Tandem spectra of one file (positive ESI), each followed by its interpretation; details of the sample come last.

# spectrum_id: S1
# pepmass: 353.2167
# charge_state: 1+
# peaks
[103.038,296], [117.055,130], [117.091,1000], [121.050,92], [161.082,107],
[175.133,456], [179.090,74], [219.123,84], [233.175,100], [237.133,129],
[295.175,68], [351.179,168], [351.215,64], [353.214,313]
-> Ion C16H33O8+, likely [M+H]+ of C16H32O8; structure open. Retention 3.3 min.
Fragment ions: 103.038 C4H7O3+; 117.055 C5H9O3+; 117.091 C6H13O2+; 121.050 C4H9O4+; 175.133 C9H19O3+ (loss of C7H14O5); 179.090 C7H15O5+ (loss of C9H18O3); 219.123 C10H19O5+ (loss of C6H14O3); 233.175 C12H25O4+ (loss of C4H8O4); 237.133 C10H21O6+ (loss of C6H12O2); 295.175 C13H27O7+ (loss of C3H6O); 353.214 C16H33O8+ (precursor)

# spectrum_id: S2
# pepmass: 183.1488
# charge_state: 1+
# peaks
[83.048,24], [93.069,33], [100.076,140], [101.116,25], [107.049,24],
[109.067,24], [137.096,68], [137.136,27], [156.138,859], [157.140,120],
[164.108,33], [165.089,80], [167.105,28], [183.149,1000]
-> The ion is C10H19N2O+. Retention 3.3 min.
Fragment ions: 100.076 C5H10NO+ (loss of C5H9N); 137.096 C9H13O+ (loss of CH6N2); 156.138 C9H18NO+ (loss of HCN); 183.149 C10H19N2O+ (precursor)

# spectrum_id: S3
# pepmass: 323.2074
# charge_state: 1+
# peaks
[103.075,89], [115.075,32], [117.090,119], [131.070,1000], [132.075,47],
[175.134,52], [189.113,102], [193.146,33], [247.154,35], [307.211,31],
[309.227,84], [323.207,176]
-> Ion C15H31O7+, likely [M+H]+ of C15H30O7; structure open. Retention 3.4 min.
Possible structures for C15H30O7 [M+H]+ (probability): CC(O)COC(C)COC(C)COC(C)COC(C)C(=O)O (in silico), p=15%; CC(O)COC(C)COC(C)COC(C)COCCC(=O)O, p=3%; other, p=82%
Fragment ions: 103.075 C5H11O2+; 117.090 C6H13O2+; 131.070 C6H11O3+ (loss of C9H20O4); 189.113 C9H17O4+ (loss of C6H14O3); 323.207 C15H31O7+ (precursor)

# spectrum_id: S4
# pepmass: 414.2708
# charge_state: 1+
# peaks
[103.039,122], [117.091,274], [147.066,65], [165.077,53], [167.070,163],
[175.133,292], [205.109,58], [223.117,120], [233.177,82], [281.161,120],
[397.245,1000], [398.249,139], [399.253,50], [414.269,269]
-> Ion C18H40NO9+, likely [M+NH4]+ of C18H36O9; structure open. Retention 3.4 min.
Fragment ions: 103.039 C4H7O3+; 117.091 C6H13O2+; 167.070 C9H11O3+; 175.133 C9H19O3+; 223.117 C9H19O6+ (loss of C9H21NO3); 281.161 C12H25O7+ (loss of C6H15NO2); 397.245 C18H37O9+ (loss of NH3); 414.269 C18H40NO9+ (precursor)

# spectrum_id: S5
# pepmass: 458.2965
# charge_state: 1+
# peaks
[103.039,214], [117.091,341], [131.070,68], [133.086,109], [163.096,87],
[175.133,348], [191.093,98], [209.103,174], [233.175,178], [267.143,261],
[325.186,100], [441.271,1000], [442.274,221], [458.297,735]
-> Ion C20H44NO10+, likely [M+NH4]+ of C20H40O10; structure open. Retention 3.5 min.
Fragment ions: 103.039 C4H7O3+; 117.091 C6H13O2+; 131.070 C6H11O3+; 133.086 C6H13O3+; 163.096 C7H15O4+; 175.133 C9H19O3+; 209.103 C8H17O6+; 233.175 C12H25O4+; 267.143 C11H23O7+ (loss of C9H21NO3); 325.186 C14H29O8+ (loss of C6H15NO2); 441.271 C20H41O10+ (loss of NH3); 458.297 C20H44NO10+ (precursor)

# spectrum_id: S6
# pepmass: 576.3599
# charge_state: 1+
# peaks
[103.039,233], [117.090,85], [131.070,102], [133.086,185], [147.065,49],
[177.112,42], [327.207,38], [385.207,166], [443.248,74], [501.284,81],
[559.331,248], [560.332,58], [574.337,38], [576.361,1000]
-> Formula only (level 4): C29H51N3O7, [M+Na]+. Retention 3.5 min.
Fragment ions: 103.039 C4H7O3+; 131.070 C6H11O3+; 147.065 C6H11O4+; 327.207 C18H28N2NaO2+; 443.248 C23H36N2NaO5+ (loss of C6H15NO2); 501.284 C27H42NaO7+ (loss of C2H9N3); 559.331 C29H48N2NaO7+ (loss of NH3); 576.361 C29H51N3NaO7+ (precursor)

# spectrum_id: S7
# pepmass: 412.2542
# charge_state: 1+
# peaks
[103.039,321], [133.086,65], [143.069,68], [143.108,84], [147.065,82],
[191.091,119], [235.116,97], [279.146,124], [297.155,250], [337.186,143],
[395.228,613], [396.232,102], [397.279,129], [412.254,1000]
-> The ion is C18H38NO9+. Retention 3.6 min.
Fragment ions: 103.039 C4H7O3+; 133.086 C6H13O3+; 143.069 C7H11O3+; 143.108 C8H15O2+; 147.065 C6H11O4+; 191.091 C8H15O5+; 235.116 C10H19O6+ (loss of C8H19NO3); 297.155 C12H25O8+ (loss of C6H13NO); 337.186 C15H29O8+ (loss of C3H9NO); 395.228 C18H35O9+ (loss of NH3); 412.254 C18H38NO9+ (precursor)

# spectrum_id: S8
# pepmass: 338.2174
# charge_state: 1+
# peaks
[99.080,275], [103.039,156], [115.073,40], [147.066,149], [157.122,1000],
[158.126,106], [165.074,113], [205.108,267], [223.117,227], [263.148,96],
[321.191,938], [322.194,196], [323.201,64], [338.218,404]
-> Ion C15H32NO7+, likely [M+NH4]+ of C15H28O7; structure open. Retention 3.7 min.
Fragment ions: 99.080 C6H11O+; 103.039 C4H7O3+; 147.066 C6H11O4+ (loss of C9H21NO3); 157.122 C9H17O2+ (loss of C6H15NO5); 165.074 C6H13O5+ (loss of C9H19NO2); 205.108 C9H17O5+ (loss of C6H15NO2); 223.117 C9H19O6+ (loss of C6H13NO); 263.148 C12H23O6+ (loss of C3H9NO); 321.191 C15H29O7+ (loss of NH3); 338.218 C15H32NO7+ (precursor)

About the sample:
MS platform: maXis
Sample: run type: blank
Dataset: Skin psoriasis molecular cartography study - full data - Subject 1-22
